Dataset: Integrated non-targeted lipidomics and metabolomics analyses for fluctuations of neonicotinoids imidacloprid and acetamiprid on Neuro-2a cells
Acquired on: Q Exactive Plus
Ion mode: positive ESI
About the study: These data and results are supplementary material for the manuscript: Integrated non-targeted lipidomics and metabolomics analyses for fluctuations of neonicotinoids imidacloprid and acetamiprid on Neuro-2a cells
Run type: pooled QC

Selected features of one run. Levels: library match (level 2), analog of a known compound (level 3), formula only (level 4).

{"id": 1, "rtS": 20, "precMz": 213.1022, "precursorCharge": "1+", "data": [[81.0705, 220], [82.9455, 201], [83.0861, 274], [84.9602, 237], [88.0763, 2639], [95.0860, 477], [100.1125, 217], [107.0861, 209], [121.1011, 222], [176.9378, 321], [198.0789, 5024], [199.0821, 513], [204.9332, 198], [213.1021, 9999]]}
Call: C13H13N2O+; most likely C13H12N2O as [M+H]+. No structure assigned.
Peaks: m/z 81.0705 C6H9+ (C7H4N2O lost); m/z 198.0789 C12H10N2O+•; m/z 213.1021 C13H13N2O+ precursor

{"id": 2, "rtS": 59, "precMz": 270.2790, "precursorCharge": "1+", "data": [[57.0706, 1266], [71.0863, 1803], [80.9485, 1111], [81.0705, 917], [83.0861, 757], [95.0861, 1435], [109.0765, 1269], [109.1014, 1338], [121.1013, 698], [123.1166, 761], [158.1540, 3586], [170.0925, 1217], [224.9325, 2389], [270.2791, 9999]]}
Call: The ion is C17H36NO+.
Peaks: m/z 57.0706 C4H9+; m/z 71.0863 C5H11+ (C12H25NO lost); m/z 81.0705 C6H9+ (C11H27NO lost); m/z 83.0861 C6H11+ (C11H25NO lost); m/z 95.0861 C7H11+ (C10H25NO lost); m/z 109.1014 C8H13+ (C9H23NO lost); m/z 121.1013 C9H13+ (C8H23NO lost); m/z 158.1540 C9H20NO+ (C8H16 lost); m/z 270.2791 C17H36NO+ precursor

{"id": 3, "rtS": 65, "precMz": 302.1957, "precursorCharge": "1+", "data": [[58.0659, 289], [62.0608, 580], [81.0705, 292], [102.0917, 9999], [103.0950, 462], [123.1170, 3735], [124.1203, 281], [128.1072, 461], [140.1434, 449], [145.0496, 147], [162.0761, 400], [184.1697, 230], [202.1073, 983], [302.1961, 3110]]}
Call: The ion is C15H28NO5+.
Peaks: m/z 62.0608 C2H8NO+; m/z 102.0917 C5H12NO+; m/z 128.1072 C7H14NO+ (C8H14O4 lost); m/z 140.1434 C9H18N+ (C6H10O5 lost); m/z 162.0761 C6H12NO4+ (C9H16O lost); m/z 202.1073 C9H16NO4+ (C6H12O lost); m/z 302.1961 C15H28NO5+ precursor

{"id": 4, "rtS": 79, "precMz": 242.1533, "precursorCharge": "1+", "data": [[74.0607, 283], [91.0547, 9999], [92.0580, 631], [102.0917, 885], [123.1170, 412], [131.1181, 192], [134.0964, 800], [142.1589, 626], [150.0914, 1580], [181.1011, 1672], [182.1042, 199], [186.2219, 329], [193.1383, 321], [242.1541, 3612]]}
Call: The ion is C16H20NO+. Class: Benzene and substituted derivatives.
Peaks: m/z 91.0547 C7H7+ (C9H13NO lost); m/z 102.0917 C5H12NO+ (C11H8 lost); m/z 134.0964 C9H12N+ (C7H8O lost); m/z 150.0914 C9H12NO+ (C7H8 lost); m/z 181.1011 C14H13+ (C2H7NO lost); m/z 242.1541 C16H20NO+ precursor

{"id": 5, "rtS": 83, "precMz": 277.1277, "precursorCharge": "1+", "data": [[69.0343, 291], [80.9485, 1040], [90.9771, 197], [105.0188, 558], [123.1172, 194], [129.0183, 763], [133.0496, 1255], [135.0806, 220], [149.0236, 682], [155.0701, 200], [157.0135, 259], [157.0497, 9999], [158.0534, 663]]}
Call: [M+H]+, C12H20O7, CCOC(=O)CC(O)(CC(=O)OCC)C(=O)OCC, Triethyl citrate [level 2] No standard was run, so an isomer is possible.
Peaks: m/z 105.0188 C3H5O4+ (C9H16O3 lost); m/z 129.0183 C5H5O4+ (C7H16O3 lost); m/z 133.0496 C5H9O4+ (C7H12O3 lost); m/z 157.0497 C7H9O4+ (C5H12O3 lost)
